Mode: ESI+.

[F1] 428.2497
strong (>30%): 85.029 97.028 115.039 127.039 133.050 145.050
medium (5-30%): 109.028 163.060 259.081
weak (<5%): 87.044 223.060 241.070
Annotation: C18H38NO10+; most likely C18H34O10 as [M+NH4]+. No structure assigned. Likely class: Fatty Acyls. Eluted at 164 s.
Peak formulas, by exact mass: m/z 85.029 C4H5O2+; m/z 97.028 C5H5O2+; m/z 109.028 C6H5O2+; m/z 115.039 C5H7O3+; m/z 127.039 C6H7O3+; m/z 133.050 C5H9O4+; m/z 145.050 C6H9O4+; m/z 163.060 C6H11O5+

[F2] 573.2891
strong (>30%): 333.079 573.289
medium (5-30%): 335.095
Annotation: C26H46NaO12+; most likely C26H46O12 as [M+Na]+. No structure assigned. Eluted at 165 s.
Peak formulas, by exact mass: m/z 333.079 C11H18NaO10+; m/z 335.095 C11H20NaO10+; m/z 573.289 C26H46NaO12+ precursor

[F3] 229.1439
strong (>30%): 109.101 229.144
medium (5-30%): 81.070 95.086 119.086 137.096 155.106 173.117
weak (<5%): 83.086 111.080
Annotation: C12H21O4+; most likely C12H20O4 as [M+H]+. No structure assigned. Eluted at 167 s.
Peak formulas, by exact mass: m/z 81.070 C6H9+; m/z 95.086 C7H11+; m/z 109.101 C8H13+; m/z 111.080 C7H11O+; m/z 119.086 C9H11+; m/z 137.096 C9H13O+ loss of C3H8O3; m/z 155.106 C9H15O2+ loss of C3H6O2; m/z 173.117 C9H17O3+ loss of C3H4O; m/z 229.144 C12H21O4+ precursor

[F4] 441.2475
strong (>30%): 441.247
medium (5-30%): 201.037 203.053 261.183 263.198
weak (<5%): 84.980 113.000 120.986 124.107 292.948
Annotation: C21H38NaO8+; most likely C21H38O8 as [M+Na]+. No structure assigned. Eluted at 168 s.
Peak formulas, by exact mass: m/z 201.037 C6H10NaO6+; m/z 203.053 C6H12NaO6+; m/z 261.183 C15H26NaO2+; m/z 263.198 C15H28NaO2+; m/z 441.247 C21H38NaO8+ precursor

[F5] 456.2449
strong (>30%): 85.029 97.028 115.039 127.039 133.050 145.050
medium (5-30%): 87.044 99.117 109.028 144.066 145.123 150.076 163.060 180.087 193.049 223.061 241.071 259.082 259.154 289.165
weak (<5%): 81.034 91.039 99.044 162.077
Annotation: C19H38NO11+; most likely C19H34O11 as [M+NH4]+. No structure assigned. Eluted at 170 s.
Peak formulas, by exact mass: m/z 85.029 C4H5O2+; m/z 87.044 C4H7O2+; m/z 97.028 C5H5O2+; m/z 99.117 C7H15+; m/z 109.028 C6H5O2+; m/z 115.039 C5H7O3+; m/z 127.039 C6H7O3+; m/z 133.050 C5H9O4+; m/z 145.050 C6H9O4+; m/z 145.123 C8H17O2+; m/z 150.076 C5H12NO4+; m/z 163.060 C6H11O5+; m/z 180.087 C6H14NO5+; m/z 193.049 C10H9O4+; m/z 223.061 C11H11O5+; m/z 241.071 C11H13O6+; m/z 259.154 C13H23O5+; m/z 289.165 C14H25O6+

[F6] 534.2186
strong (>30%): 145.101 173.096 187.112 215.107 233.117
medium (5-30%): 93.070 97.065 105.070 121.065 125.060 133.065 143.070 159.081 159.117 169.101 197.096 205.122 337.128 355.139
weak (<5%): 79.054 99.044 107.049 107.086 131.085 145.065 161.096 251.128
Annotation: C23H36NO13+; most likely C23H32O13 as [M+NH4]+. No structure assigned. Eluted at 172 s.
Peak formulas, by exact mass: m/z 79.054 C6H7+; m/z 93.070 C7H9+; m/z 97.065 C6H9O+; m/z 105.070 C8H9+; m/z 107.049 C7H7O+; m/z 121.065 C8H9O+; m/z 125.060 C7H9O2+; m/z 133.065 C9H9O+; m/z 143.070 C7H11O3+; m/z 145.065 C10H9O+; m/z 145.101 C11H13+; m/z 159.081 C11H11O+; m/z 159.117 C12H15+; m/z 161.096 C11H13O+; m/z 169.101 C13H13+; m/z 173.096 C12H13O+; m/z 187.112 C13H15O+; m/z 197.096 C14H13O+; m/z 205.122 C13H17O2+; m/z 215.107 C14H15O2+; m/z 233.117 C14H17O3+; m/z 251.128 C14H19O4+; m/z 337.128 C17H21O7+; m/z 355.139 C17H23O8+

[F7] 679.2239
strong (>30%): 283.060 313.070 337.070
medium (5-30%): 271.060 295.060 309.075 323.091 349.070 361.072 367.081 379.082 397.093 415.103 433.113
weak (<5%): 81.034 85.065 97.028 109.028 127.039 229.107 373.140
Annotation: C32H39O16+; most likely C32H38O16 as [M+H]+. No structure assigned. Eluted at 176 s.
Peak formulas, by exact mass: m/z 85.065 C5H9O+; m/z 109.028 C6H5O2+; m/z 127.039 C6H7O3+; m/z 229.107 C11H17O5+; m/z 271.060 C15H11O5+; m/z 283.060 C16H11O5+; m/z 295.060 C17H11O5+; m/z 309.075 C18H13O5+; m/z 313.070 C17H13O6+; m/z 323.091 C19H15O5+; m/z 337.070 C19H13O6+; m/z 349.070 C20H13O6+; m/z 361.072 C21H13O6+; m/z 367.081 C20H15O7+; m/z 379.082 C21H15O7+; m/z 397.093 C21H17O8+; m/z 415.103 C21H19O9+; m/z 433.113 C21H21O10+

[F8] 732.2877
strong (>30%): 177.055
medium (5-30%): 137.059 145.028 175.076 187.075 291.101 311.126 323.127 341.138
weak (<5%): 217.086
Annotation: C36H46NO15+; most likely C36H42O15 as [M+NH4]+. No structure assigned. Likely class: Lignan glycosides. Eluted at 178 s.
Peak formulas, by exact mass: m/z 137.059 C8H9O2+; m/z 145.028 C9H5O2+; m/z 175.076 C11H11O2+; m/z 177.055 C10H9O3+; m/z 187.075 C12H11O2+; m/z 291.101 C19H15O3+; m/z 323.127 C20H19O4+; m/z 341.138 C20H21O5+

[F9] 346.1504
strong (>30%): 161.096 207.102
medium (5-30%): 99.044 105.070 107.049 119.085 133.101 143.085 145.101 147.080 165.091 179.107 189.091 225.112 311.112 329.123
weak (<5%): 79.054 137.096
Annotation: C15H24NO8+; most likely C15H20O8 as [M+NH4]+. No structure assigned. Eluted at 181 s.
Peak formulas, by exact mass: m/z 99.044 C5H7O2+; m/z 105.070 C8H9+; m/z 107.049 C7H7O+; m/z 119.085 C9H11+; m/z 133.101 C10H13+; m/z 137.096 C9H13O+; m/z 143.085 C11H11+; m/z 145.101 C11H13+; m/z 147.080 C10H11O+; m/z 161.096 C11H13O+; m/z 165.091 C10H13O2+; m/z 179.107 C11H15O2+; m/z 189.091 C12H13O2+; m/z 207.102 C12H15O3+; m/z 225.112 C12H17O4+; m/z 311.112 C15H19O7+ loss of H2O + NH3; m/z 329.123 C15H21O8+ loss of NH3

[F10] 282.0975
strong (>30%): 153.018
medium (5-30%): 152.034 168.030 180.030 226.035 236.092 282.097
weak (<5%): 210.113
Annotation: Composition C13H16NO6+; not identified further. Eluted at 183 s.
Peak formulas, by exact mass: m/z 152.034 C7H6NO3+; m/z 153.018 C7H5O4+; m/z 168.030 C7H6NO4+; m/z 180.030 C8H6NO4+; m/z 210.113 C11H16NO3+ loss of C2O3; m/z 226.035 C9H8NO6+ loss of C4H8; m/z 236.092 C12H14NO4+ loss of CH2O2; m/z 282.097 C13H16NO6+ precursor

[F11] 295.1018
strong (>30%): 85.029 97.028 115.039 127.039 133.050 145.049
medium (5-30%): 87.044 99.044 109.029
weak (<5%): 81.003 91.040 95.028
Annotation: Composition C11H19O9+; not identified further. Eluted at 184 s.
Peak formulas, by exact mass: m/z 85.029 C4H5O2+; m/z 87.044 C4H7O2+; m/z 91.040 C3H7O3+; m/z 97.028 C5H5O2+; m/z 99.044 C5H7O2+; m/z 109.029 C6H5O2+; m/z 115.039 C5H7O3+; m/z 127.039 C6H7O3+; m/z 133.050 C5H9O4+; m/z 145.049 C6H9O4+

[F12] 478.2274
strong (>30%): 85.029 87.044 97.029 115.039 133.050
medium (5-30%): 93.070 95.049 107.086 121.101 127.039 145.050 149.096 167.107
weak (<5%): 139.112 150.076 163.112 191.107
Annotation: C21H36NO11+; most likely C21H32O11 as [M+NH4]+. No structure assigned. Eluted at 189 s.
Peak formulas, by exact mass: m/z 85.029 C4H5O2+; m/z 87.044 C4H7O2+; m/z 93.070 C7H9+; m/z 95.049 C6H7O+; m/z 97.029 C5H5O2+; m/z 107.086 C8H11+; m/z 115.039 C5H7O3+; m/z 121.101 C9H13+; m/z 127.039 C6H7O3+; m/z 133.050 C5H9O4+; m/z 145.050 C6H9O4+; m/z 149.096 C10H13O+; m/z 150.076 C5H12NO4+; m/z 167.107 C10H15O2+; m/z 191.107 C12H15O2+

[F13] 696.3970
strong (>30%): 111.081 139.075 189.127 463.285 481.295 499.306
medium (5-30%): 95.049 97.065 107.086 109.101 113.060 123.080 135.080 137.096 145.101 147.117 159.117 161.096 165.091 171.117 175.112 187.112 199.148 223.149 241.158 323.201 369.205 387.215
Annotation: Formula C36H54O12, ion [M+NH4]+. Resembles arvenin III (CC(C)(O)C=CC(=O)C(C)(O)C1C(O)CC2(C)C3CC=C4C(CC(OC5OC(CO)C(O)C(O)C5O)C(=O)C4(C)C)C3(C)C(=O)CC12C) but not peak for peak; possibly an isomer. Compound class: Lipids and lipid-like molecules / Steroids and steroid derivatives. Eluted at 191 s.
Peak formulas, by exact mass: m/z 95.049 C6H7O+; m/z 97.065 C6H9O+; m/z 107.086 C8H11+; m/z 109.101 C8H13+; m/z 111.081 C7H11O+; m/z 113.060 C6H9O2+; m/z 123.080 C8H11O+; m/z 135.080 C9H11O+; m/z 137.096 C9H13O+; m/z 139.075 C8H11O2+; m/z 145.101 C11H13+; m/z 147.117 C11H15+; m/z 159.117 C12H15+; m/z 161.096 C11H13O+; m/z 171.117 C13H15+; m/z 175.112 C12H15O+; m/z 187.112 C13H15O+; m/z 189.127 C13H17O+; m/z 199.148 C15H19+; m/z 223.149 C17H19+; m/z 241.158 C17H21O+; m/z 369.205 C23H29O4+; m/z 387.215 C23H31O5+; m/z 499.306 C30H43O6+

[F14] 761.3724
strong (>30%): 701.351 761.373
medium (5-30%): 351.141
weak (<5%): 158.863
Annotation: Composition C38H58NaO14+; not identified further. Likely class: Steroids and steroid derivatives. Eluted at 193 s.
Peak formulas, by exact mass: m/z 351.141 C16H24NaO7+; m/z 701.351 C36H54NaO12+ loss of C2H4O2; m/z 761.373 C38H58NaO14+ precursor

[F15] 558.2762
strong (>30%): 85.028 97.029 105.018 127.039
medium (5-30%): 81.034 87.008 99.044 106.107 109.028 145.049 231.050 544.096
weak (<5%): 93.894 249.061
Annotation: C23H44NO14+; most likely C23H40O14 as [M+NH4]+. No structure assigned. Eluted at 193 s.
Peak formulas, by exact mass: m/z 81.034 C5H5O+; m/z 85.028 C4H5O2+; m/z 87.008 C3H3O3+; m/z 97.029 C5H5O2+; m/z 99.044 C5H7O2+; m/z 105.018 C3H5O4+; m/z 109.028 C6H5O2+; m/z 127.039 C6H7O3+; m/z 145.049 C6H9O4+; m/z 231.050 C9H11O7+; m/z 249.061 C9H13O8+

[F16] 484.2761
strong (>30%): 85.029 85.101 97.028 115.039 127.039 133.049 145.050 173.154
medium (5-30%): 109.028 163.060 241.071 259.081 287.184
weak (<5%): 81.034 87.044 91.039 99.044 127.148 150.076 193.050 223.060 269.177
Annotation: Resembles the [M+NH4]+ spectrum of 2-octoxy-6-[[(2S,3R,4S,5R)-3,4,5-trihydroxyoxan-2-yl]oxymethyl]oxane-3,4,5-triol (CCCCCCCCOC1OC(COC2OCC(O)C(O)C2O)C(O)C(O)C1O, m/z 442.2647); the precursor differs by +C2H2O. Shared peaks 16, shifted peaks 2. Ion C21H42NO11+, neutral C21H38O11. Treat the relationship as a lead only. Eluted at 196 s.
Peak formulas, by exact mass: m/z 81.034 C5H5O+; m/z 85.029 C4H5O2+; m/z 87.044 C4H7O2+; m/z 91.039 C3H7O3+; m/z 97.028 C5H5O2+; m/z 99.044 C5H7O2+; m/z 109.028 C6H5O2+; m/z 115.039 C5H7O3+; m/z 127.039 C6H7O3+; m/z 133.049 C5H9O4+; m/z 145.050 C6H9O4+; m/z 163.060 C6H11O5+; m/z 193.050 C10H9O4+; m/z 223.060 C11H11O5+; m/z 241.071 C11H13O6+; m/z 259.081 C11H15O7+

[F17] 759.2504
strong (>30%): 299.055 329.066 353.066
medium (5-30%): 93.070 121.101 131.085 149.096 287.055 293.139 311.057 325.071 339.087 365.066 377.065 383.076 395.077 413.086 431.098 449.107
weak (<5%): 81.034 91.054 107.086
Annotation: C37H43O17+; most likely C37H42O17 as [M+H]+. No structure assigned. Likely class: Flavonoids. Eluted at 197 s.
Peak formulas, by exact mass: m/z 81.034 C5H5O+; m/z 91.054 C7H7+; m/z 93.070 C7H9+; m/z 107.086 C8H11+; m/z 121.101 C9H13+; m/z 131.085 C10H11+; m/z 149.096 C10H13O+; m/z 287.055 C15H11O6+; m/z 293.139 C16H21O5+; m/z 299.055 C16H11O6+; m/z 325.071 C18H13O6+; m/z 329.066 C17H13O7+; m/z 339.087 C19H15O6+; m/z 353.066 C19H13O7+; m/z 365.066 C20H13O7+; m/z 377.065 C21H13O7+; m/z 383.076 C20H15O8+; m/z 395.077 C21H15O8+; m/z 413.086 C21H17O9+; m/z 431.098 C21H19O10+; m/z 449.107 C21H21O11+

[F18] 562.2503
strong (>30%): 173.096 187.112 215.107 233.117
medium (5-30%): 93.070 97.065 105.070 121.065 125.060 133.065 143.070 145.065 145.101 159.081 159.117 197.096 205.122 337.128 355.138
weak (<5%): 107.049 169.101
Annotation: C25H40NO13+; most likely C25H36O13 as [M+NH4]+. No structure assigned. Eluted at 198 s.
Peak formulas, by exact mass: m/z 93.070 C7H9+; m/z 97.065 C6H9O+; m/z 105.070 C8H9+; m/z 107.049 C7H7O+; m/z 121.065 C8H9O+; m/z 125.060 C7H9O2+; m/z 133.065 C9H9O+; m/z 143.070 C7H11O3+; m/z 145.065 C10H9O+; m/z 145.101 C11H13+; m/z 159.081 C11H11O+; m/z 159.117 C12H15+; m/z 169.101 C13H13+; m/z 173.096 C12H13O+; m/z 187.112 C13H15O+; m/z 197.096 C14H13O+; m/z 205.122 C13H17O2+; m/z 215.107 C14H15O2+; m/z 233.117 C14H17O3+; m/z 337.128 C17H21O7+; m/z 355.138 C17H23O8+

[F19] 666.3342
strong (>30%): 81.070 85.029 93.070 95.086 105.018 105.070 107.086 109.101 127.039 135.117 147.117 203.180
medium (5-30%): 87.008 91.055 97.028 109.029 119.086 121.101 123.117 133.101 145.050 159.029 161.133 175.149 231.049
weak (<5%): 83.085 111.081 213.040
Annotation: C30H52NO15+; most likely C30H48O15 as [M+NH4]+. No structure assigned. Eluted at 198 s.
Peak formulas, by exact mass: m/z 81.070 C6H9+; m/z 83.085 C6H11+; m/z 85.029 C4H5O2+; m/z 87.008 C3H3O3+; m/z 91.055 C7H7+; m/z 93.070 C7H9+; m/z 95.086 C7H11+; m/z 97.028 C5H5O2+; m/z 105.018 C3H5O4+; m/z 105.070 C8H9+; m/z 107.086 C8H11+; m/z 109.029 C6H5O2+; m/z 109.101 C8H13+; m/z 111.081 C7H11O+; m/z 119.086 C9H11+; m/z 121.101 C9H13+; m/z 123.117 C9H15+; m/z 127.039 C6H7O3+; m/z 133.101 C10H13+; m/z 135.117 C10H15+; m/z 145.050 C6H9O4+; m/z 147.117 C11H15+; m/z 159.029 C6H7O5+; m/z 161.133 C12H17+; m/z 175.149 C13H19+; m/z 203.180 C15H23+; m/z 213.040 C9H9O6+

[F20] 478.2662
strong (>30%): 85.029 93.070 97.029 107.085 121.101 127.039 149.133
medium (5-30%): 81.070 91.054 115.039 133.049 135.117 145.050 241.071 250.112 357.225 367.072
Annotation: C22H40NO10+; most likely C22H36O10 as [M+NH4]+. No structure assigned. Eluted at 199 s.
Peak formulas, by exact mass: m/z 81.070 C6H9+; m/z 85.029 C4H5O2+; m/z 91.054 C7H7+; m/z 93.070 C7H9+; m/z 97.029 C5H5O2+; m/z 107.085 C8H11+; m/z 115.039 C5H7O3+; m/z 121.101 C9H13+; m/z 127.039 C6H7O3+; m/z 133.049 C5H9O4+; m/z 135.117 C10H15+; m/z 145.050 C6H9O4+; m/z 149.133 C11H17+; m/z 241.071 C11H13O6+

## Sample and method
Sample origin: Cucumis melo
MS platform: q-exactive
Sample: time: 45 days plant; material: stem; treatment: seed bacterization with Bacillus subtilis 3610
Project: Bacterized plants 2 - control and 3610
